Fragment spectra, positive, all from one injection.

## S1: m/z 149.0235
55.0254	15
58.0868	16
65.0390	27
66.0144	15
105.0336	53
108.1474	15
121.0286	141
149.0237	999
The ion is C8H5O3+. Possibly formed in the source. Estimated probability 1.00. Retention time: 6.1 min.
Peaks:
- m/z 65.0390 C5H5+
- m/z 105.0336 C7H5O+
- m/z 121.0286 C7H5O2+
- m/z 149.0237 C8H5O3+ (precursor)

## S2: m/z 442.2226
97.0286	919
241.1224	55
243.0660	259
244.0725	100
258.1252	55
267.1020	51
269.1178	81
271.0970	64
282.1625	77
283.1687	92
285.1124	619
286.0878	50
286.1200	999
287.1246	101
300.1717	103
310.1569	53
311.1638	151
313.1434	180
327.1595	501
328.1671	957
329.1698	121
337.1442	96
Likely formula C25H28O6 ([M+NH4]+, ion C25H32NO6+). Estimated probability 0.90. Retention time: 5.8 min.
Peaks:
- m/z 97.0286 C5H5O2+
- m/z 241.1224 C16H17O2+
- m/z 243.0660 C14H11O4+
- m/z 244.0725 C14H12O4+•
- m/z 267.1020 C17H15O3+
- m/z 269.1178 C17H17O3+
- m/z 271.0970 C16H15O4+
- m/z 283.1687 C19H23O2+
- m/z 285.1124 C17H17O4+
- m/z 286.1200 C17H18O4+•
- m/z 300.1717 C19H24O3+•
- m/z 311.1638 C20H23O3+
- m/z 313.1434 C19H21O4+
- m/z 327.1595 C20H23O4+
- m/z 328.1671 C20H24O4+•
- m/z 337.1442 C21H21O4+

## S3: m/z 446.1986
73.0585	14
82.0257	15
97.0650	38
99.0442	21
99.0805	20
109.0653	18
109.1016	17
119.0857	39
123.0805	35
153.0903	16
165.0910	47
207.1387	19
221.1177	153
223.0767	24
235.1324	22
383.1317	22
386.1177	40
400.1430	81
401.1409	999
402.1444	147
No annotation. Retention time: 5.7 min.

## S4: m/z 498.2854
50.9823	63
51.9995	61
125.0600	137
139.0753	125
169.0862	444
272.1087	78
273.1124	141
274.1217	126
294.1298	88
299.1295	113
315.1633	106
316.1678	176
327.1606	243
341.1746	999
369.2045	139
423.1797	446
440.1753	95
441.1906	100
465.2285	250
No confident match or formula. Retention time: 6.1 min.

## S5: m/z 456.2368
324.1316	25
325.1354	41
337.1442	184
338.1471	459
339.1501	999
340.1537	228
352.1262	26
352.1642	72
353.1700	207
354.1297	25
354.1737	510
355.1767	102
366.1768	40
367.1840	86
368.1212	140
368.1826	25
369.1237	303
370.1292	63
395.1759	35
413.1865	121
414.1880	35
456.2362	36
Not annotated. Retention time: 5.8 min.

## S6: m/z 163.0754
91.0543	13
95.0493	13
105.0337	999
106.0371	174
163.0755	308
The ion is C10H11O2+. Possibly formed in the source. Estimated probability 1.00. Retention time: 5.9 min.
Peaks:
- m/z 105.0337 C7H5O+
- m/z 163.0755 C10H11O2+ (precursor)

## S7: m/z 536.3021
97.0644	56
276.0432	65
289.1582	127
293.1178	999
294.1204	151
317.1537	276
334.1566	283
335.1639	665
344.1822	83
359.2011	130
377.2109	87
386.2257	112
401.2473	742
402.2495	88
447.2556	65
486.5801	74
Unassigned. Retention time: 6.1 min.

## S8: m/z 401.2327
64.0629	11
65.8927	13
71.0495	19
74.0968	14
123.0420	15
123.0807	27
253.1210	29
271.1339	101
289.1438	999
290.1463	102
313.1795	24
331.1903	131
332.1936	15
No confident match or formula. Retention time: 6.0 min.

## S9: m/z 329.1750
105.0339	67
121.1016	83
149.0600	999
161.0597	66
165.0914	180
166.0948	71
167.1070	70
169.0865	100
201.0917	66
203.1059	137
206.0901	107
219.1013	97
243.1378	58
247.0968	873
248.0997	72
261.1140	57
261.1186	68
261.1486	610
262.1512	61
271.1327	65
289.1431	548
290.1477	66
The ion is C20H25O4+. Estimated probability 0.99. Retention time: 5.7 min.
Peaks:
- m/z 105.0339 C7H5O+
- m/z 121.1016 C9H13+
- m/z 149.0600 C9H9O2+
- m/z 161.0597 C10H9O2+
- m/z 165.0914 C10H13O2+
- m/z 167.1070 C10H15O2+
- m/z 169.0865 C9H13O3+
- m/z 201.0917 C13H13O2+
- m/z 219.1013 C13H15O3+
- m/z 243.1378 C16H19O2+
- m/z 247.0968 C14H15O4+
- m/z 261.1140 C15H17O4+
- m/z 261.1486 C16H21O3+
- m/z 271.1327 C17H19O3+
- m/z 289.1431 C17H21O4+

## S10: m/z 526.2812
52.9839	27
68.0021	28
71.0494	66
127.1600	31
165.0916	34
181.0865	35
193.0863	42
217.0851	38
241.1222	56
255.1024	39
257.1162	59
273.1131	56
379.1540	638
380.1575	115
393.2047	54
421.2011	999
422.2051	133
Unknown. Retention time: 5.8 min.

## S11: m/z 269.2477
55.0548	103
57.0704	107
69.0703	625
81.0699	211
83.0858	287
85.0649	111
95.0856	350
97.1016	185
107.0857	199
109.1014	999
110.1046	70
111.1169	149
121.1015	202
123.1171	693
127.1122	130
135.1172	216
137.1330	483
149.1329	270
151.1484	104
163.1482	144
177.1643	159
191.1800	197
Likely formula C17H32O2 ([M+H]+, ion C17H33O2+). Estimated probability 0.86. Retention time: 6.0 min.
Structure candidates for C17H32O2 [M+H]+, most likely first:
- CC(O)CC1C(C)(O)CCC2C(C)(C)CCCC21C 16%
- other 84%
Peaks:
- m/z 55.0548 C4H7+
- m/z 57.0704 C4H9+
- m/z 69.0703 C5H9+
- m/z 81.0699 C6H9+
- m/z 83.0858 C6H11+
- m/z 85.0649 C5H9O+
- m/z 95.0856 C7H11+
- m/z 97.1016 C7H13+
- m/z 107.0857 C8H11+
- m/z 109.1014 C8H13+
- m/z 111.1169 C8H15+
- m/z 121.1015 C9H13+
- m/z 123.1171 C9H15+
- m/z 127.1122 C8H15O+
- m/z 135.1172 C10H15+
- m/z 137.1330 C10H17+
- m/z 151.1484 C11H19+
- m/z 191.1800 C14H23+

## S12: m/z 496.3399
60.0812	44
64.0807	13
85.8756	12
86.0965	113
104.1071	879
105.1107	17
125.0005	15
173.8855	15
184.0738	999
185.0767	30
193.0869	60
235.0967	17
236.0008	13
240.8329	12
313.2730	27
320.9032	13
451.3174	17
[M+H]+ of LPC 16:0, C24H50NO7P (rule-based lipid annotation). Retention time: 5.7 min.
Peaks:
- m/z 60.0812 C3H10N+
- m/z 86.0965 C5H12N+
- m/z 104.1071 C5H14NO+
- m/z 184.0738 C5H15NO4P+
- m/z 193.0869 C11H13O3+

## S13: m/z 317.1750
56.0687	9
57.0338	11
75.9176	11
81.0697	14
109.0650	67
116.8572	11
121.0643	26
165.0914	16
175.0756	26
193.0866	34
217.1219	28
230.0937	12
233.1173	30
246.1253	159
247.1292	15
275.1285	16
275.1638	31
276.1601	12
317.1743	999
Likely formula C19H24O4 ([M+H]+, ion C19H25O4+). Estimated probability 0.73. Retention time: 5.7 min.
Peaks:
- m/z 57.0338 C3H5O+
- m/z 81.0697 C6H9+
- m/z 109.0650 C7H9O+
- m/z 121.0643 C8H9O+
- m/z 165.0914 C10H13O2+
- m/z 175.0756 C11H11O2+
- m/z 193.0866 C11H13O3+
- m/z 217.1219 C14H17O2+
- m/z 233.1173 C14H17O3+
- m/z 246.1253 C15H18O3+•
- m/z 275.1285 C16H19O4+
- m/z 275.1638 C17H23O3+
- m/z 317.1743 C19H25O4+ (precursor)

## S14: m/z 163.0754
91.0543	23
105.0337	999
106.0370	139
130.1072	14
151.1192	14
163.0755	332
The ion is C10H11O2+. Possibly formed in the source. Estimated probability 1.00. Retention time: 6.0 min.
Peaks:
- m/z 105.0337 C7H5O+
- m/z 163.0755 C10H11O2+ (precursor)

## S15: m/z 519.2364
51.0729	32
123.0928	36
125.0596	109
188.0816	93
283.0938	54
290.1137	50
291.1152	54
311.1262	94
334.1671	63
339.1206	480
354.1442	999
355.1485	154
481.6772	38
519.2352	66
Not annotated. Retention time: 5.9 min.

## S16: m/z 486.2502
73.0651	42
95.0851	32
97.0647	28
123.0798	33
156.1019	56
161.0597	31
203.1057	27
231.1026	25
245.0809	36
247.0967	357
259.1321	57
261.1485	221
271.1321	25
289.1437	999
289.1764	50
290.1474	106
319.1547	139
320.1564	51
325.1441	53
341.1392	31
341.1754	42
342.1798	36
Unknown. Retention time: 5.9 min.

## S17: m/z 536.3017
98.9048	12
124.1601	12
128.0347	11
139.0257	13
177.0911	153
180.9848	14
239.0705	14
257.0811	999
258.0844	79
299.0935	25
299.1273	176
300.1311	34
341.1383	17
No confident match or formula. Retention time: 5.8 min.

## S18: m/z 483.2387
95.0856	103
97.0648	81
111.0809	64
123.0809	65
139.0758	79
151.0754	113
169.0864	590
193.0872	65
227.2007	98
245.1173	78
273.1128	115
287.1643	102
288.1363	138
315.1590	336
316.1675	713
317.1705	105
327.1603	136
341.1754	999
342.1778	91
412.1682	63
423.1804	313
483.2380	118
Tentative composition C28H35O7+. Estimated probability 0.56. Retention time: 6.1 min.
Peaks:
- m/z 95.0856 C7H11+
- m/z 97.0648 C6H9O+
- m/z 111.0809 C7H11O+
- m/z 139.0758 C8H11O2+
- m/z 151.0754 C9H11O2+
- m/z 169.0864 C9H13O3+
- m/z 193.0872 C11H13O3+
- m/z 227.2007 C14H27O2+
- m/z 245.1173 C15H17O3+
- m/z 273.1128 C16H17O4+
- m/z 287.1643 C18H23O3+
- m/z 288.1363 C17H20O4+•
- m/z 315.1590 C19H23O4+
- m/z 316.1675 C19H24O4+•
- m/z 327.1603 C20H23O4+
- m/z 341.1754 C21H25O4+
- m/z 423.1804 C25H27O6+
- m/z 483.2380 C28H35O7+ (precursor)

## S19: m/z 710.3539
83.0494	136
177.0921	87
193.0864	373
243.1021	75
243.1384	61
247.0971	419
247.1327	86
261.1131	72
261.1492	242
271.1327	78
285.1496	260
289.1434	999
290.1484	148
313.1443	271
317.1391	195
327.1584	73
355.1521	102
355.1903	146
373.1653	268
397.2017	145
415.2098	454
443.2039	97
Not annotated. Retention time: 6.1 min.

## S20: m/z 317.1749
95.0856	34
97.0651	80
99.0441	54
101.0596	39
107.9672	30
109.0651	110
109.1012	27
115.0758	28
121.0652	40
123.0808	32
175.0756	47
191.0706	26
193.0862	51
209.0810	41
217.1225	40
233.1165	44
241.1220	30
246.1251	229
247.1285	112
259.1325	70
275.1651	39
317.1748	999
The ion is C19H25O4+. Estimated probability 0.99. Retention time: 5.7 min.
Peaks:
- m/z 95.0856 C7H11+
- m/z 97.0651 C6H9O+
- m/z 99.0441 C5H7O2+
- m/z 101.0596 C5H9O2+
- m/z 109.0651 C7H9O+
- m/z 109.1012 C8H13+
- m/z 115.0758 C6H11O2+
- m/z 121.0652 C8H9O+
- m/z 175.0756 C11H11O2+
- m/z 191.0706 C11H11O3+
- m/z 193.0862 C11H13O3+
- m/z 209.0810 C11H13O4+
- m/z 217.1225 C14H17O2+
- m/z 233.1165 C14H17O3+
- m/z 241.1220 C16H17O2+
- m/z 246.1251 C15H18O3+•
- m/z 259.1325 C16H19O3+
- m/z 275.1651 C17H23O3+
- m/z 317.1748 C19H25O4+ (precursor)

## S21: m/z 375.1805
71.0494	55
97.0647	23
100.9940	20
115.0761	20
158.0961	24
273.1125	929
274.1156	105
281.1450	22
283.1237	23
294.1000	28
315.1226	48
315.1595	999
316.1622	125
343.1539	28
Likely formula C21H26O6 ([M+H]+, ion C21H27O6+). Estimated probability 0.98. Retention time: 5.7 min.
Peaks:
- m/z 71.0494 C4H7O+
- m/z 273.1125 C16H17O4+
- m/z 315.1226 C18H19O5+
- m/z 315.1595 C19H23O4+

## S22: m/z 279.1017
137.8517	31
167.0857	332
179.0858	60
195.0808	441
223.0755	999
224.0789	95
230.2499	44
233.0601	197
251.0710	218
The ion is C18H15O3+. Estimated probability 1.00. Retention time: 5.7 min.
Peaks:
- m/z 167.0857 C13H11+
- m/z 179.0858 C14H11+
- m/z 195.0808 C14H11O+
- m/z 223.0755 C15H11O2+
- m/z 233.0601 C16H9O2+
- m/z 251.0710 C16H11O3+

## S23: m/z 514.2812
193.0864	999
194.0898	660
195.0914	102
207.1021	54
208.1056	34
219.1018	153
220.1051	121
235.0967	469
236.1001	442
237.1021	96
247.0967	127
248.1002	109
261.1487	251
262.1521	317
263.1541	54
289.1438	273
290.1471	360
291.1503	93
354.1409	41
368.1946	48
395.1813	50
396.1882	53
Not annotated. Retention time: 5.7 min.

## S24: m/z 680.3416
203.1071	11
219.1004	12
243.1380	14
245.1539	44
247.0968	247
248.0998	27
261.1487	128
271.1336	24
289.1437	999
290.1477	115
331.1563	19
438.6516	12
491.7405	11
Not annotated. Retention time: 6.2 min.

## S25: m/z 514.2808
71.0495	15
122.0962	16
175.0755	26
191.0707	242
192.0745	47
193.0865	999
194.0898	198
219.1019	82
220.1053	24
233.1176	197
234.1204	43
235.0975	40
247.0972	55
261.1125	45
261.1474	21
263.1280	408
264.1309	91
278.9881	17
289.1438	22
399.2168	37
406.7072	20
Unknown. Retention time: 5.8 min.

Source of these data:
Organism or sample type: Homo sapiens
Mass spectrometer: Q Exactive
Study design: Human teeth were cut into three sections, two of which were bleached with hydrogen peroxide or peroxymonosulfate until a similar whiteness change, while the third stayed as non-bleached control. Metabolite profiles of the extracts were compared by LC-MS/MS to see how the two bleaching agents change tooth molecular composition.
Material: tooth crown (enamel and dentin)
Method: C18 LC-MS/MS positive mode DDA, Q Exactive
Treatment: peroxymonosulfate bleaching
Dataset: phase 3 300 human teeth samples
